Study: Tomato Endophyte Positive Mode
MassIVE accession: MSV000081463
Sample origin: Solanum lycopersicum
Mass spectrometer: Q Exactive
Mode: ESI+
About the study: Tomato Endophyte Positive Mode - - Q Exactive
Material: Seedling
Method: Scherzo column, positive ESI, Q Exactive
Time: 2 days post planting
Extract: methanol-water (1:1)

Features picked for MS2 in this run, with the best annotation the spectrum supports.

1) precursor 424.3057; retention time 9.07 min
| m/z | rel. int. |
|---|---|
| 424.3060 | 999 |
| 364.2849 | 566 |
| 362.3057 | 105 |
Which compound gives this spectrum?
Composition C24H42NO5+; not identified further.
Peak formulas, by exact mass: m/z 424.3060 C24H42NO5+ precursor | m/z 364.2849 C22H38NO3+ loss of C2H4O2 | m/z 362.3057 C23H40NO2+ loss of CH2O3

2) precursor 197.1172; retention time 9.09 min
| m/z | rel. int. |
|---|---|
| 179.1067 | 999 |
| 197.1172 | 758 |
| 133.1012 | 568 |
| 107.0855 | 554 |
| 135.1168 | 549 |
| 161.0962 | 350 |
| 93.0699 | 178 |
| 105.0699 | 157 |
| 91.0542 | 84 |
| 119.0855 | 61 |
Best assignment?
Putatively Loliolide (C11H16O3, [M+H]+): O1C(=O)C=C2C(C)(C)CC(O)CC12C.
Peak formulas, by exact mass: m/z 197.1172 C11H17O3+ precursor | m/z 179.1067 C11H15O2+ loss of H2O | m/z 161.0962 C11H13O+ loss of 2 H2O | m/z 135.1168 C10H15+ loss of CH2O3 | m/z 133.1012 C10H13+ loss of CH2O2 + H2O | m/z 119.0855 C9H11+ loss of C2H6O3 | m/z 107.0855 C8H11+ loss of C3H6O3 | m/z 105.0699 C8H9+ loss of C3H8O3 | m/z 93.0699 C7H9+ loss of C4H8O3 | m/z 91.0542 C7H7+ loss of C4H10O3

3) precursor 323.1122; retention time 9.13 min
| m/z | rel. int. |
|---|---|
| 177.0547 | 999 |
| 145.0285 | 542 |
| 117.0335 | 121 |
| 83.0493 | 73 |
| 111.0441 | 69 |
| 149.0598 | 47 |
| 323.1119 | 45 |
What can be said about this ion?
Composition C16H19O7+; not identified further. Class: Cinnamic acids and derivatives.
Peak formulas, by exact mass: m/z 323.1119 C16H19O7+ precursor | m/z 177.0547 C10H9O3+ loss of C6H10O4 | m/z 149.0598 C9H9O2+ loss of C7H10O5 | m/z 145.0285 C9H5O2+ loss of C7H14O5 | m/z 117.0335 C8H5O+ | m/z 111.0441 C6H7O2+ | m/z 83.0493 C5H7O+
